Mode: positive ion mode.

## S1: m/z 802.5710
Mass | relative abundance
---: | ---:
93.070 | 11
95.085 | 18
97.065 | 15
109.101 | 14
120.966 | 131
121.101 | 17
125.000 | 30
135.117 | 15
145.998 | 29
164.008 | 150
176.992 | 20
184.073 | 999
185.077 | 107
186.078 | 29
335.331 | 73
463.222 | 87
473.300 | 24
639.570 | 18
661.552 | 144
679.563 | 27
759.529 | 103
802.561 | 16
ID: The ion is best explained as C47H81NO7P+. Eluted at 61.0 min.

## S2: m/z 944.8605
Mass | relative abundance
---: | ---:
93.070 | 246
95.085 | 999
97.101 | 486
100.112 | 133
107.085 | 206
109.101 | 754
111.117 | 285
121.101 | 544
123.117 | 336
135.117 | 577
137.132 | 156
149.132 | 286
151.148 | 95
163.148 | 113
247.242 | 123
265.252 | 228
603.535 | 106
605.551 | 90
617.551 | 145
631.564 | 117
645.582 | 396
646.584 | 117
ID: Fragment formulas: 645.582 C42H77O4+, 135.117 C10H15+, 121.101 C9H13+, 109.101 C8H13+, 97.101 C7H13+, 95.085 C7H11+. The ion is C60H114NO6+. Eluted at 72.3 min.

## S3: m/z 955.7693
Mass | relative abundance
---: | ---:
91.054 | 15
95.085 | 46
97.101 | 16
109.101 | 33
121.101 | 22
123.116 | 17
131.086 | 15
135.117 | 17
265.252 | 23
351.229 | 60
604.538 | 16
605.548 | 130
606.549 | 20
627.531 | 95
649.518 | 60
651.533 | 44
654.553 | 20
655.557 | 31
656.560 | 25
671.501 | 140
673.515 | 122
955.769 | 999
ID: Main product ions: 673.515 C43H70NaO4+, 671.501 C43H68NaO4+, 627.531 C39H72NaO4+. Best ion formula, uncertain: C61H104NaO6+. Eluted at 71.1 min.

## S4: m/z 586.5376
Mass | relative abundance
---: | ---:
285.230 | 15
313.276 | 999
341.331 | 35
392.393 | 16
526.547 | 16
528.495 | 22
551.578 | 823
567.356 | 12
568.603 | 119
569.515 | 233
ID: The ion is C35H72NO5+. Eluted at 61.0 min.

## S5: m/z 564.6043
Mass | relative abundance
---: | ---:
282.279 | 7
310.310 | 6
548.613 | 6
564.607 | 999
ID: The ion is C38H78NO+. Eluted at 69.1 min.

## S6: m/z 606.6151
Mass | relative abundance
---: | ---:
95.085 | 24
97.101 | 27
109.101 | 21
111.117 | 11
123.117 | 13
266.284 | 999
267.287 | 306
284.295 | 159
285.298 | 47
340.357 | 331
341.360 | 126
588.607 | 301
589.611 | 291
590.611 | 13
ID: Fragment formulas: 588.607 C40H78NO+, 340.357 C22H46NO+, 284.295 C18H38NO+, 266.284 C18H36N+. The ion is C40H80NO2+. Eluted at 64.1 min.
Candidates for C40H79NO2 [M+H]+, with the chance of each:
- N-[(E,2S,3R)-3-hydroxyoctadec-4-en-2-yl]docosanamide, CCCCCCCCCCCCCC=CC(O)C(C)NC(=O)CCCCCCCCCCCCCCCCCCCCC, p=30%
- CCCCCCCCCCCCCC=CC(O)CCNC(=O)CCCCCCCCCCCCCCCCCCCCC (in silico), p=3%
- CCCCCCCCCCCCCC=CCC(CO)NC(=O)CCCCCCCCCCCCCCCCCCCCC (in silico), p=3%
- other, p=64%

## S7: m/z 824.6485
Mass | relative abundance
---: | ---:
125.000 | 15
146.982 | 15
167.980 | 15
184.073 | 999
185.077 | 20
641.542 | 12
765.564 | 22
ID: ether phosphatidylcholine; PC O-40:4; C48H90NO7P; [M+H]+. Eluted at 61.1 min.

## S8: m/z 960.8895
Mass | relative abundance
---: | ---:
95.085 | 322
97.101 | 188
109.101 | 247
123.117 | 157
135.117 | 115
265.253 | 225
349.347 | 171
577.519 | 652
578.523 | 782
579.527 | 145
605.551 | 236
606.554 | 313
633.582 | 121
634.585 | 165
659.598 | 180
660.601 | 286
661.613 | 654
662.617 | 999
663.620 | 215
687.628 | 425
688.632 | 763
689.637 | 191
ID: Lipid: TG 58:2 (C61H114O6, [M+NH4]+). Eluted at 73.0 min.

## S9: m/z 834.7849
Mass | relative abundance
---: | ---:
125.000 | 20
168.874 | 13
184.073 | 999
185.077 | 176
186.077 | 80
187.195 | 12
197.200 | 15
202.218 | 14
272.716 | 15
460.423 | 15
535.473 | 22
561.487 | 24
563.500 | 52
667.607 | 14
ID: Unknown. Eluted at 71.7 min.

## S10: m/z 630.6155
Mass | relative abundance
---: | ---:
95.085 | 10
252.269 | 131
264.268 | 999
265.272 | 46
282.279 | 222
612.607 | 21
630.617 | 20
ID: The ion is C42H80NO2+. Eluted at 63.8 min.

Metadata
Organism: Homo sapiens
Mass spectrometer: LTQ Orbitrap Velos
Time: 7 hours
Method: lipidomics, positive mode
Material: Calu-3 2B4 cells
Treatment: icMERS-CoV infection
Data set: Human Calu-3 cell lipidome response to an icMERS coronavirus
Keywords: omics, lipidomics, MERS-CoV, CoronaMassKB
